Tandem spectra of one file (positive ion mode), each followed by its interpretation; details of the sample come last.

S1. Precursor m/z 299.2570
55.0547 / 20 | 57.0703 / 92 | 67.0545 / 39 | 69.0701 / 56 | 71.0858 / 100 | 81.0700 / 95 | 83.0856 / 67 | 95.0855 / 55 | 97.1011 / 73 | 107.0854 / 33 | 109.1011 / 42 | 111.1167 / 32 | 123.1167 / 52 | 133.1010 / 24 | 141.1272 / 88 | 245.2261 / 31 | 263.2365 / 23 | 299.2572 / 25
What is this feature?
Ion formula C18H35O3+; adduct and structure open. Class: Fatty Acyls. RT = 327 s.
Fragment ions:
  m/z 55.0547 C4H7+
  m/z 57.0703 C4H9+
  m/z 67.0545 C5H7+
  m/z 69.0701 C5H9+
  m/z 71.0858 C5H11+
  m/z 81.0700 C6H9+
  m/z 83.0856 C6H11+
  m/z 95.0855 C7H11+
  m/z 97.1011 C7H13+
  m/z 107.0854 C8H11+ (C10H24O3 lost)
  m/z 109.1011 C8H13+ (C10H22O3 lost)
  m/z 111.1167 C8H15+ (C10H20O3 lost)
  m/z 123.1167 C9H15+ (C9H20O3 lost)
  m/z 133.1010 C10H13+ (C8H22O3 lost)
  m/z 141.1272 C9H17O+ (C9H18O2 lost)
  m/z 245.2261 C18H29+ (3 H2O lost)
  m/z 263.2365 C18H31O+ (2 H2O lost)
  m/z 299.2572 C18H35O3+ (precursor)

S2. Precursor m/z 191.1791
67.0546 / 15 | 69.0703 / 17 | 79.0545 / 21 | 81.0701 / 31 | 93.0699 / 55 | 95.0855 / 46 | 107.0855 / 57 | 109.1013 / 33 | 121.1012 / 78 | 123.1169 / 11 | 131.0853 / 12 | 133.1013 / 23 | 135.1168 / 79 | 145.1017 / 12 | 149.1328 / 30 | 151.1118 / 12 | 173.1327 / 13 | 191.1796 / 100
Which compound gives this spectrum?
Ion formula C14H23+; adduct and structure open. RT = 328 s.
Fragment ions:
  m/z 67.0546 C5H7+ (C9H16 lost)
  m/z 69.0703 C5H9+ (C9H14 lost)
  m/z 79.0545 C6H7+ (C8H16 lost)
  m/z 81.0701 C6H9+ (C8H14 lost)
  m/z 93.0699 C7H9+ (C7H14 lost)
  m/z 95.0855 C7H11+ (C7H12 lost)
  m/z 107.0855 C8H11+ (C6H12 lost)
  m/z 109.1013 C8H13+ (C6H10 lost)
  m/z 123.1169 C9H15+ (C5H8 lost)
  m/z 133.1013 C10H13+ (C4H10 lost)
  m/z 135.1168 C10H15+ (C4H8 lost)
  m/z 149.1328 C11H17+ (C3H6 lost)
  m/z 191.1796 C14H23+ (precursor)

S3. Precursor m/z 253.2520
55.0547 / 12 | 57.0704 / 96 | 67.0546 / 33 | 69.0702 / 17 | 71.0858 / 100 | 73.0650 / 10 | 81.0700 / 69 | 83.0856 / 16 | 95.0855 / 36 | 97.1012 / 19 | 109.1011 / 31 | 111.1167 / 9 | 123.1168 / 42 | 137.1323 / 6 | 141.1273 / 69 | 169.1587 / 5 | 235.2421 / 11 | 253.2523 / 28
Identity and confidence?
Ion formula C17H33O+; adduct and structure open. RT = 328 s.
Fragment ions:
  m/z 55.0547 C4H7+ (C13H26O lost)
  m/z 57.0704 C4H9+ (C13H24O lost)
  m/z 67.0546 C5H7+ (C12H26O lost)
  m/z 69.0702 C5H9+ (C12H24O lost)
  m/z 71.0858 C5H11+ (C12H22O lost)
  m/z 73.0650 C4H9O+ (C13H24 lost)
  m/z 81.0700 C6H9+ (C11H24O lost)
  m/z 83.0856 C6H11+ (C11H22O lost)
  m/z 95.0855 C7H11+ (C10H22O lost)
  m/z 97.1012 C7H13+ (C10H20O lost)
  m/z 109.1011 C8H13+ (C9H20O lost)
  m/z 111.1167 C8H15+ (C9H18O lost)
  m/z 123.1168 C9H15+ (C8H18O lost)
  m/z 137.1323 C10H17+ (C7H16O lost)
  m/z 141.1273 C9H17O+ (C8H16 lost)
  m/z 169.1587 C11H21O+ (C6H12 lost)
  m/z 235.2421 C17H31+ (H2O lost)
  m/z 253.2523 C17H33O+ (precursor)

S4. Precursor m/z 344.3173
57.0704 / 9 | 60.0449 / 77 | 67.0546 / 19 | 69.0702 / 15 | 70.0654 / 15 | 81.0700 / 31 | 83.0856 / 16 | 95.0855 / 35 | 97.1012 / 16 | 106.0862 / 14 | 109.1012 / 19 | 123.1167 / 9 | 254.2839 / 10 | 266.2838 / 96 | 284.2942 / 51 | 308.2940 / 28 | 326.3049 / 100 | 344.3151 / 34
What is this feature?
Level 3: related to Cer 20:0;O3, with -O (-15.9949 Da). Ion C20H42NO3+, neutral C20H41NO3. The formula is firmer than the structure. RT = 329 s.
Fragment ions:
  m/z 57.0704 C4H9+
  m/z 60.0449 C2H6NO+
  m/z 67.0546 C5H7+
  m/z 69.0702 C5H9+
  m/z 70.0654 C4H8N+
  m/z 81.0700 C6H9+
  m/z 83.0856 C6H11+
  m/z 95.0855 C7H11+
  m/z 97.1012 C7H13+
  m/z 109.1012 C8H13+
  m/z 254.2839 C17H36N+ (C3H6O3 lost)
  m/z 266.2838 C18H36N+ (C2H6O3 lost)
  m/z 284.2942 C18H38NO+ (C2H4O2 lost)
  m/z 308.2940 C20H38NO+ (2 H2O lost)
  m/z 326.3049 C20H40NO2+ (H2O lost)
  m/z 344.3151 C20H42NO3+ (precursor)

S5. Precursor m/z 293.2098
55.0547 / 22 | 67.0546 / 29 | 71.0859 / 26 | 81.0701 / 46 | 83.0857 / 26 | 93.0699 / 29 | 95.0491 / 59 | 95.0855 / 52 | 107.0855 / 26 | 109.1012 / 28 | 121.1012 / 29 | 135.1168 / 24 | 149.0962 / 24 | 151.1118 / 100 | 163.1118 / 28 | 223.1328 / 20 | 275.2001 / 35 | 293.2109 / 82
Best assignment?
Ion formula C18H29O3+; adduct and structure open. RT = 331 s.
Fragment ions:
  m/z 55.0547 C4H7+
  m/z 67.0546 C5H7+
  m/z 71.0859 C5H11+
  m/z 81.0701 C6H9+
  m/z 83.0857 C6H11+
  m/z 93.0699 C7H9+
  m/z 95.0491 C6H7O+ (C12H22O2 lost)
  m/z 95.0855 C7H11+ (C11H18O3 lost)
  m/z 107.0855 C8H11+ (C10H18O3 lost)
  m/z 109.1012 C8H13+ (C10H16O3 lost)
  m/z 135.1168 C10H15+ (C8H14O3 lost)
  m/z 149.0962 C10H13O+ (C8H16O2 lost)
  m/z 151.1118 C10H15O+ (C8H14O2 lost)
  m/z 163.1118 C11H15O+ (C7H14O2 lost)
  m/z 223.1328 C13H19O3+ (C5H10 lost)
  m/z 275.2001 C18H27O2+ (H2O lost)
  m/z 293.2109 C18H29O3+ (precursor)

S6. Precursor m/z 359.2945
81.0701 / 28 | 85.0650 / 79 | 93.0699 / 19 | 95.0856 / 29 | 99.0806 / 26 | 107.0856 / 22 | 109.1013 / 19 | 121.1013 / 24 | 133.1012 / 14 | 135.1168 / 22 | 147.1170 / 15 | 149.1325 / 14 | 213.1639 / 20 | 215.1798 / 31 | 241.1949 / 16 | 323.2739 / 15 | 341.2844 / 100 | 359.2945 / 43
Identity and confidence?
Ion formula C24H39O2+; adduct and structure open. Class: Steroids and steroid derivatives. RT = 336 s.
Fragment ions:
  m/z 81.0701 C6H9+
  m/z 85.0650 C5H9O+
  m/z 93.0699 C7H9+
  m/z 95.0856 C7H11+
  m/z 99.0806 C6H11O+
  m/z 107.0856 C8H11+
  m/z 109.1013 C8H13+
  m/z 133.1012 C10H13+
  m/z 135.1168 C10H15+
  m/z 147.1170 C11H15+
  m/z 149.1325 C11H17+
  m/z 213.1639 C16H21+ (C8H18O2 lost)
  m/z 215.1798 C16H23+ (C8H16O2 lost)
  m/z 241.1949 C18H25+ (C6H14O2 lost)
  m/z 323.2739 C24H35+ (2 H2O lost)
  m/z 341.2844 C24H37O+ (H2O lost)
  m/z 359.2945 C24H39O2+ (precursor)

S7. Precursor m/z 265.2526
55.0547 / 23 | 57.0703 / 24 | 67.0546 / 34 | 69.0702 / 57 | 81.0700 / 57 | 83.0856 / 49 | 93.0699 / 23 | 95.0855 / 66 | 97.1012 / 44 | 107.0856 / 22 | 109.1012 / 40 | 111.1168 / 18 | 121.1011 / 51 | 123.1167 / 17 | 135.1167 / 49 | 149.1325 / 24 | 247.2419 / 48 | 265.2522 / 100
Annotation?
Ion formula C18H33O+; adduct and structure open. RT = 339 s.
Fragment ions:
  m/z 55.0547 C4H7+
  m/z 57.0703 C4H9+
  m/z 67.0546 C5H7+ (C13H26O lost)
  m/z 69.0702 C5H9+ (C13H24O lost)
  m/z 81.0700 C6H9+ (C12H24O lost)
  m/z 83.0856 C6H11+ (C12H22O lost)
  m/z 93.0699 C7H9+ (C11H24O lost)
  m/z 95.0855 C7H11+ (C11H22O lost)
  m/z 97.1012 C7H13+ (C11H20O lost)
  m/z 107.0856 C8H11+ (C10H22O lost)
  m/z 109.1012 C8H13+ (C10H20O lost)
  m/z 111.1168 C8H15+ (C10H18O lost)
  m/z 123.1167 C9H15+ (C9H18O lost)
  m/z 135.1167 C10H15+ (C8H18O lost)
  m/z 149.1325 C11H17+ (C7H16O lost)
  m/z 247.2419 C18H31+ (H2O lost)
  m/z 265.2522 C18H33O+ (precursor)

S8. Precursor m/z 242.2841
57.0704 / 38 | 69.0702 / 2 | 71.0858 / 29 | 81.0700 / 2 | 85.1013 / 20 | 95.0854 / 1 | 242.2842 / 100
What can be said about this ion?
Ion formula C16H36N+; adduct and structure open. RT = 342 s.
Fragment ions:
  m/z 57.0704 C4H9+ (C12H27N lost)
  m/z 69.0702 C5H9+ (C11H27N lost)
  m/z 71.0858 C5H11+ (C11H25N lost)
  m/z 85.1013 C6H13+ (C10H23N lost)
  m/z 242.2842 C16H36N+ (precursor)

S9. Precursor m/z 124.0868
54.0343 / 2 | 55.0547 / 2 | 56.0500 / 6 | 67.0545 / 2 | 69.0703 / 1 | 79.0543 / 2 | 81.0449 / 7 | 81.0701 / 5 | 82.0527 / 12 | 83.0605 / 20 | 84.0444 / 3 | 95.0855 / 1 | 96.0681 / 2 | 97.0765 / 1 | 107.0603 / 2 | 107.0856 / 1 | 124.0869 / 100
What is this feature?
Ion formula C6H10N3+; adduct and structure open. RT = 343 s.
Fragment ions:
  m/z 54.0343 C3H4N+ (C3H6N2 lost)
  m/z 55.0547 C4H7+ (C2H3N3 lost)
  m/z 56.0500 C3H6N+ (C3H4N2 lost)
  m/z 67.0545 C5H7+ (CH3N3 lost)
  m/z 69.0703 C5H9+ (CHN3 lost)
  m/z 81.0449 C4H5N2+ (C2H5N lost)
  m/z 83.0605 C4H7N2+ (C2H3N lost)
  m/z 97.0765 C5H9N2+ (HCN lost)
  m/z 107.0603 C6H7N2+ (NH3 lost)
  m/z 124.0869 C6H10N3+ (precursor)

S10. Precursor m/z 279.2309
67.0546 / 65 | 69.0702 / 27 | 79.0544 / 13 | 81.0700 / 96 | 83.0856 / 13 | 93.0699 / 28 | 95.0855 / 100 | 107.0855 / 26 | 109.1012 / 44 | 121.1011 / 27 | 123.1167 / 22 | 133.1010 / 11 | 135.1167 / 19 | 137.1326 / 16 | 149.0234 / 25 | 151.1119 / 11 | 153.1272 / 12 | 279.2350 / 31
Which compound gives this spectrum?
Ion formula C18H31O2+; adduct and structure open. RT = 343 s.
Fragment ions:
  m/z 67.0546 C5H7+
  m/z 69.0702 C5H9+
  m/z 79.0544 C6H7+
  m/z 81.0700 C6H9+ (C12H22O2 lost)
  m/z 83.0856 C6H11+ (C12H20O2 lost)
  m/z 93.0699 C7H9+ (C11H22O2 lost)
  m/z 95.0855 C7H11+ (C11H20O2 lost)
  m/z 107.0855 C8H11+ (C10H20O2 lost)
  m/z 109.1012 C8H13+ (C10H18O2 lost)
  m/z 123.1167 C9H15+ (C9H16O2 lost)
  m/z 133.1010 C10H13+ (C8H18O2 lost)
  m/z 135.1167 C10H15+ (C8H16O2 lost)
  m/z 137.1326 C10H17+ (C8H14O2 lost)
  m/z 151.1119 C10H15O+ (C8H16O lost)
  m/z 153.1272 C10H17O+ (C8H14O lost)
  m/z 279.2350 C18H31O2+ (precursor)

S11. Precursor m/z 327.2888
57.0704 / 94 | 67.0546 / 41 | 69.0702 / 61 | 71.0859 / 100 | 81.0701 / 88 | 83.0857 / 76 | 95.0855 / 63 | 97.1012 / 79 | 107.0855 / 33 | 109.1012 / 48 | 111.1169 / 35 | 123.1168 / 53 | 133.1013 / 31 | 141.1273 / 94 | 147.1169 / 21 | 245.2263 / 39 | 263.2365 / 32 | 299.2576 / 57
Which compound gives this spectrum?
Likely formula C20H38O3 ([M+H]+, ion C20H39O3+). RT = 349 s.
Possible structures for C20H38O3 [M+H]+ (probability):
  ethyl 10-oxooctadecanoate, CCCCCCCCC(=O)CCCCCCCCC(=O)OCC 24%
  not listed 76%
Fragment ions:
  m/z 57.0704 C4H9+
  m/z 67.0546 C5H7+
  m/z 69.0702 C5H9+
  m/z 71.0859 C5H11+
  m/z 81.0701 C6H9+
  m/z 83.0857 C6H11+
  m/z 95.0855 C7H11+
  m/z 97.1012 C7H13+
  m/z 107.0855 C8H11+
  m/z 109.1012 C8H13+
  m/z 111.1169 C8H15+
  m/z 123.1168 C9H15+
  m/z 133.1013 C10H13+ (C10H26O3 lost)
  m/z 141.1273 C9H17O+ (C11H22O2 lost)
  m/z 147.1169 C11H15+ (C9H24O3 lost)
  m/z 245.2263 C18H29+ (C2H10O3 lost)
  m/z 263.2365 C18H31O+ (C2H8O2 lost)
  m/z 299.2576 C18H35O3+ (C2H4 lost)

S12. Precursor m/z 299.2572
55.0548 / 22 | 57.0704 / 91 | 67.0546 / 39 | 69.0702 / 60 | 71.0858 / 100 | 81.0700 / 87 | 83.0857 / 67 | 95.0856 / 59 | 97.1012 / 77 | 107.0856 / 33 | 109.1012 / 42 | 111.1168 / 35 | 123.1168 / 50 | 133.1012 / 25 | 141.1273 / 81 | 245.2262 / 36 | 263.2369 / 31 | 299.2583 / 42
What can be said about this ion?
Ion formula C18H35O3+; adduct and structure open. Class: Fatty Acyls. RT = 350 s.
Fragment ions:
  m/z 55.0548 C4H7+
  m/z 57.0704 C4H9+
  m/z 67.0546 C5H7+
  m/z 69.0702 C5H9+
  m/z 71.0858 C5H11+
  m/z 81.0700 C6H9+
  m/z 83.0857 C6H11+
  m/z 95.0856 C7H11+
  m/z 97.1012 C7H13+
  m/z 107.0856 C8H11+ (C10H24O3 lost)
  m/z 109.1012 C8H13+ (C10H22O3 lost)
  m/z 111.1168 C8H15+ (C10H20O3 lost)
  m/z 123.1168 C9H15+ (C9H20O3 lost)
  m/z 133.1012 C10H13+ (C8H22O3 lost)
  m/z 141.1273 C9H17O+ (C9H18O2 lost)
  m/z 245.2262 C18H29+ (3 H2O lost)
  m/z 263.2369 C18H31O+ (2 H2O lost)
  m/z 299.2583 C18H35O3+ (precursor)

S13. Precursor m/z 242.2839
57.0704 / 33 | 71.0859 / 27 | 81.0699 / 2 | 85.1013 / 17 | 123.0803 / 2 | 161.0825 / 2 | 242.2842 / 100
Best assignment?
Ion formula C16H36N+; adduct and structure open. RT = 353 s.
Fragment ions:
  m/z 57.0704 C4H9+ (C12H27N lost)
  m/z 71.0859 C5H11+ (C11H25N lost)
  m/z 85.1013 C6H13+ (C10H23N lost)
  m/z 242.2842 C16H36N+ (precursor)

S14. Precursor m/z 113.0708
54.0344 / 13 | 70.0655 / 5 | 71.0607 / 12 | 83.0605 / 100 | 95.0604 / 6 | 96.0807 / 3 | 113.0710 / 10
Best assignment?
Ion formula C5H9N2O+; adduct and structure open. RT = 356 s.
Possible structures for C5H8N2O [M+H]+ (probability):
  2H-pyrimidin-1-ylmethanol, OCN1C=CC=NC1 24%
  N#CCCN1COC1 (in silico) 3%
  not listed 73%
Fragment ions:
  m/z 54.0344 C3H4N+ (C2H5NO lost)
  m/z 70.0655 C4H8N+ (HNCO lost)
  m/z 71.0607 C3H7N2+ (C2H2O lost)
  m/z 83.0605 C4H7N2+ (CH2O lost)
  m/z 95.0604 C5H7N2+ (H2O lost)
  m/z 113.0710 C5H9N2O+ (precursor)

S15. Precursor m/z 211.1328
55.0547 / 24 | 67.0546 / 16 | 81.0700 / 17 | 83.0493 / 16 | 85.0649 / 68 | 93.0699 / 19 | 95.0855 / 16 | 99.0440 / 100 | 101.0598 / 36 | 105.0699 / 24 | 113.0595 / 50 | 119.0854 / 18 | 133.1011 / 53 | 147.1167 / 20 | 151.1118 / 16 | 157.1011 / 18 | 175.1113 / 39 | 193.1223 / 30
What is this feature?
Ion formula C12H19O3+; adduct and structure open. RT = 362 s.
Fragment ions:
  m/z 55.0547 C4H7+ (C8H12O3 lost)
  m/z 67.0546 C5H7+ (C7H12O3 lost)
  m/z 81.0700 C6H9+ (C6H10O3 lost)
  m/z 83.0493 C5H7O+ (C7H12O2 lost)
  m/z 85.0649 C5H9O+ (C7H10O2 lost)
  m/z 93.0699 C7H9+ (C5H10O3 lost)
  m/z 95.0855 C7H11+ (C5H8O3 lost)
  m/z 99.0440 C5H7O2+ (C7H12O lost)
  m/z 101.0598 C5H9O2+ (C7H10O lost)
  m/z 105.0699 C8H9+ (C4H10O3 lost)
  m/z 113.0595 C6H9O2+ (C6H10O lost)
  m/z 119.0854 C9H11+ (C3H8O3 lost)
  m/z 133.1011 C10H13+ (C2H6O3 lost)
  m/z 147.1167 C11H15+ (CH2O2 + H2O lost)
  m/z 151.1118 C10H15O+ (C2H4O2 lost)
  m/z 157.1011 C12H13+ (3 H2O lost)
  m/z 175.1113 C12H15O+ (2 H2O lost)
  m/z 193.1223 C12H17O2+ (H2O lost)

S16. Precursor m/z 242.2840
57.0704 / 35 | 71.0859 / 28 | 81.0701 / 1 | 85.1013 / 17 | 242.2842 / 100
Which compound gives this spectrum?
Ion formula C16H36N+; adduct and structure open. Class: Organonitrogen compounds. RT = 363 s.
Fragment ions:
  m/z 57.0704 C4H9+ (C12H27N lost)
  m/z 71.0859 C5H11+ (C11H25N lost)
  m/z 85.1013 C6H13+ (C10H23N lost)
  m/z 242.2842 C16H36N+ (precursor)

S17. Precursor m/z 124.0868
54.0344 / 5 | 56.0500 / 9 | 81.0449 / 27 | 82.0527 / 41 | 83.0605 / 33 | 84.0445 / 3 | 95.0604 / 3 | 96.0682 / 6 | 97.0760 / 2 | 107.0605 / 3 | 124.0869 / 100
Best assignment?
Ion formula C6H10N3+; adduct and structure open. RT = 365 s.
Fragment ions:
  m/z 54.0344 C3H4N+ (C3H6N2 lost)
  m/z 56.0500 C3H6N+ (C3H4N2 lost)
  m/z 81.0449 C4H5N2+ (C2H5N lost)
  m/z 83.0605 C4H7N2+ (C2H3N lost)
  m/z 95.0604 C5H7N2+ (CH3N lost)
  m/z 97.0760 C5H9N2+ (HCN lost)
  m/z 107.0605 C6H7N2+ (NH3 lost)
  m/z 124.0869 C6H10N3+ (precursor)

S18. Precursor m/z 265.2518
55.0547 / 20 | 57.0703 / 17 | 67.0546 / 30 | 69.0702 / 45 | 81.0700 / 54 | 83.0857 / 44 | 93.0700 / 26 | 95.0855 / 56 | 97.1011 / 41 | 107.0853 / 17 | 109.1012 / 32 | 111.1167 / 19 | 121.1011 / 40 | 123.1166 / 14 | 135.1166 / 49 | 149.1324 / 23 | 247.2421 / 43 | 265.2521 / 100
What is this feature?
Ion formula C18H33O+; adduct and structure open. RT = 365 s.
Fragment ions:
  m/z 55.0547 C4H7+
  m/z 57.0703 C4H9+
  m/z 67.0546 C5H7+ (C13H26O lost)
  m/z 69.0702 C5H9+ (C13H24O lost)
  m/z 81.0700 C6H9+ (C12H24O lost)
  m/z 83.0857 C6H11+ (C12H22O lost)
  m/z 93.0700 C7H9+ (C11H24O lost)
  m/z 95.0855 C7H11+ (C11H22O lost)
  m/z 97.1011 C7H13+ (C11H20O lost)
  m/z 107.0853 C8H11+ (C10H22O lost)
  m/z 109.1012 C8H13+ (C10H20O lost)
  m/z 111.1167 C8H15+ (C10H18O lost)
  m/z 123.1166 C9H15+ (C9H18O lost)
  m/z 135.1166 C10H15+ (C8H18O lost)
  m/z 149.1324 C11H17+ (C7H16O lost)
  m/z 247.2421 C18H31+ (H2O lost)
  m/z 265.2521 C18H33O+ (precursor)

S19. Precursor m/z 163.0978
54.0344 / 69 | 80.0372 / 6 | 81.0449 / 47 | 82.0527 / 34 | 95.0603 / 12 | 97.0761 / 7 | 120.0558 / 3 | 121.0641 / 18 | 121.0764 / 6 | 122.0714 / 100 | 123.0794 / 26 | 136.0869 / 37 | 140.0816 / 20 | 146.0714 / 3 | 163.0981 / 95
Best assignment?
Ion formula C8H11N4+; adduct and structure open. RT = 376 s.
Fragment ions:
  m/z 54.0344 C3H4N+ (C5H7N3 lost)
  m/z 81.0449 C4H5N2+ (C4H6N2 lost)
  m/z 95.0603 C5H7N2+ (C3H4N2 lost)
  m/z 97.0761 C5H9N2+ (C3H2N2 lost)
  m/z 121.0641 C6H7N3+•
  m/z 121.0764 C7H9N2+ (CH2N2 lost)
  m/z 122.0714 C6H8N3+ (C2H3N lost)
  m/z 123.0794 C6H9N3+•
  m/z 136.0869 C7H10N3+ (HCN lost)
  m/z 163.0981 C8H11N4+ (precursor)

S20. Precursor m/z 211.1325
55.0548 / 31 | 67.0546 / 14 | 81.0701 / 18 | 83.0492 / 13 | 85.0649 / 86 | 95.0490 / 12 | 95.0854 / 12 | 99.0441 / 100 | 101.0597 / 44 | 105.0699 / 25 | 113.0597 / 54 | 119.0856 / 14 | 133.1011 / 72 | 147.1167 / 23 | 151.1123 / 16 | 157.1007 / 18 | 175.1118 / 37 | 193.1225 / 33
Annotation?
Ion formula C12H19O3+; adduct and structure open. RT = 377 s.
Fragment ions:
  m/z 55.0548 C4H7+ (C8H12O3 lost)
  m/z 67.0546 C5H7+ (C7H12O3 lost)
  m/z 81.0701 C6H9+ (C6H10O3 lost)
  m/z 83.0492 C5H7O+ (C7H12O2 lost)
  m/z 85.0649 C5H9O+ (C7H10O2 lost)
  m/z 95.0490 C6H7O+ (C6H12O2 lost)
  m/z 95.0854 C7H11+ (C5H8O3 lost)
  m/z 99.0441 C5H7O2+ (C7H12O lost)
  m/z 101.0597 C5H9O2+ (C7H10O lost)
  m/z 105.0699 C8H9+ (C4H10O3 lost)
  m/z 113.0597 C6H9O2+ (C6H10O lost)
  m/z 119.0856 C9H11+ (C3H8O3 lost)
  m/z 133.1011 C10H13+ (C2H6O3 lost)
  m/z 147.1167 C11H15+ (CH2O2 + H2O lost)
  m/z 151.1123 C10H15O+ (C2H4O2 lost)
  m/z 157.1007 C12H13+ (3 H2O lost)
  m/z 175.1118 C12H15O+ (2 H2O lost)
  m/z 193.1225 C12H17O2+ (H2O lost)

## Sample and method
Source: Homo sapiens
Mass spectrometer: Q Exactive
Run details: clinical group: healthy; method: C18 positive ESI, Q Exactive; material: feces; extract: ethanol-water (9:1)
Data set: Amerindians UrbanizationGradient
MassIVE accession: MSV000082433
